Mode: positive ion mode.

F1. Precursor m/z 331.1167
105.0310 = 10.8%
121.0295 = 14.3% = C7H5O2+
149.0584 = 100.0% = C9H9O2+
150.0617 = 11.2%
165.0544 = 73.3% = C9H9O3+
329.1861 = 4.1%
-> Likely formula C18H18O6 ([M+H]+, ion C18H19O6+). RT 336 s.
Candidates for C18H18O6 [M+H]+, with the chance of each: O=C(OCCOCCOC(=O)c1ccc(O)cc1)c1ccccc1 (in silico): 15%; O=C(OCCOCCOC(=O)c1ccccc1O)c1ccccc1 (in silico): 3%; something else: 82%

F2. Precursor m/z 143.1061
83.0866 = 12.8% = C6H11+ (C2H4O2 lost)
97.0996 = 8.2% = C7H13+ (CH2O2 lost)
98.9629 = 10.3%
125.1002 = 10.3%
143.1061 = 100.0% = precursor
-> Likely formula C8H14O2 ([M+H]+, ion C8H15O2+). RT 267 s.
Candidates for C8H14O2 [M+H]+, with the chance of each: Cyclohexylacetic acid, O=C(O)CC1CCCCC1: 25%; CCCC1CCCC(=O)O1: 8%; 3-hydroxy-4,4-dimethylhex-5-en-2-one, C=CC(C)(C)C(O)C(C)=O: 8%; gamma-Octanolactone, CCCCC1CCC(=O)O1: 5%; something else: 54%

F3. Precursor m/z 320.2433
89.0235 = 7.5% = C3H5O3+
145.0242 = 4.7%
145.0565 = 5.6%
145.0859 = 100.0% = C7H13O3+
146.0875 = 5.3%
201.1466 = 18.7% = C11H21O3+
229.1309 = 5.8%
247.1523 = 8.1% = C12H23O5+ (C4H11N lost)
303.2139 = 56.6% = C16H31O5+ (NH3 lost)
304.2245 = 11.7%
-> Likely formula C16H30O5 ([M+NH4]+, ion C16H34NO5+). RT 403 s.

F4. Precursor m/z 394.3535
89.0631 = 4.9%
105.0352 = 4.8%
133.0867 = 8.6%
151.1065 = 4.1%
177.0919 = 4.5%
177.1149 = 9.6%
195.0941 = 5.2%
195.1200 = 41.1%
377.2437 = 8.4%
377.3258 = 100.0% = C21H45O5+ (NH3 lost)
378.3263 = 18.3%
-> Likely formula C21H44O5 ([M+NH4]+, ion C21H48NO5+). Class: Organooxygen compounds. RT 414 s.
Candidates for C21H44O5 [M+NH4]+, with the chance of each: 2-[2-[2-(2-tridecoxyethoxy)ethoxy]ethoxy]ethanol, CCCCCCCCCCCCCOCCOCCOCCOCCO: 24%; 2-[2-[2-[2-(11-methyldodecoxy)ethoxy]ethoxy]ethoxy]ethanol, CC(C)CCCCCCCCCCOCCOCCOCCOCCO: 10%; CCCCCCCCCC(C)CCOCCOCCOCCOCCO (in silico): 3%; something else: 63%

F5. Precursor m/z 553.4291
89.0556 = 14.6%
113.1354 = 5.1%
127.1518 = 6.4%
133.0857 = 40.0% = C6H13O3+
134.0910 = 4.8%
177.1114 = 40.7% = C8H17O4+
178.1176 = 8.7%
183.2122 = 7.1% = C13H27+
195.1237 = 4.9% = C8H19O5+
221.1356 = 14.1%
239.1577 = 5.7%
265.1650 = 6.6% = C12H25O6+
271.2630 = 16.6% = C17H35O2+
283.1711 = 9.4%
309.1890 = 4.6% = C14H29O7+
315.2889 = 21.5% = C19H39O3+
316.2939 = 5.9%
325.1908 = 4.4%
327.2096 = 4.8%
371.2247 = 37.9% = C16H35O9+
372.2223 = 10.9%
553.4290 = 100.0% = precursor
-> Likely formula C29H60O9 ([M+H]+, ion C29H61O9+). Class: Organooxygen compounds. RT 403 s.
Candidates for C29H60O9 [M+H]+, with the chance of each: CCCCCCCCCCCCCOCCOCCOCCOCCOCCOCCOCCOCCO: 36%; CC(C)CCCCCCCCCCOCCOCCOCCOCCOCCOCCOCCOCCO: 5%; something else: 59%

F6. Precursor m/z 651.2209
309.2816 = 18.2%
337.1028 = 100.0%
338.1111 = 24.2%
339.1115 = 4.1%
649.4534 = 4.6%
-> Composition C36H36NaO10+; not identified further. RT 460 s.

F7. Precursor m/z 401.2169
123.0074 = 4.1%
141.0173 = 11.6% = C6H5O4+
159.0268 = 16.4%
163.0798 = 4.7%
169.0141 = 25.3% = C7H5O5+
187.0230 = 89.8% = C7H7O6+
188.0208 = 5.1%
197.0116 = 6.4%
215.0171 = 84.3% = C8H7O7+
216.0213 = 7.0%
225.0721 = 6.6%
233.0359 = 5.1%
243.0881 = 26.6% = C11H15O6+
271.0805 = 100.0% = C12H15O7+
272.0839 = 18.5%
299.1476 = 30.8% = C15H23O6+
327.1205 = 4.9%
327.1482 = 6.4%
345.1537 = 7.0% = C16H25O8+ (C4H8 lost)
399.2654 = 10.3%
401.2122 = 8.6%
-> Likely formula C20H32O8 ([M+H]+, ion C20H33O8+). Class: Carboxylic acids and derivatives. RT 378 s.

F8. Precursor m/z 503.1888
105.0335 = 18.0% = C7H5O+
149.0604 = 100.0% = C9H9O2+
150.0598 = 8.1%
193.0831 = 43.0%
293.1013 = 29.3% = C15H17O6+
337.1292 = 22.9% = C17H21O7+
501.2746 = 5.9%
-> Likely formula C26H30O10 ([M+H]+, ion C26H31O10+). RT 335 s.
Candidates for C26H30O10 [M+H]+, with the chance of each: O=C(CCC(=O)OCCOCCOC(=O)c1ccccc1)OCCOCCOC(=O)c1ccccc1 (in silico): 22%; something else: 78%

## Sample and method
Source: Homo sapiens
Mass spectrometer: maXis
Material: skin swab
Method: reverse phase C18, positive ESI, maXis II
Clinical group: deceased
Treatment: decomposition of donor body outdoors
Extract: 80% methanol
Title: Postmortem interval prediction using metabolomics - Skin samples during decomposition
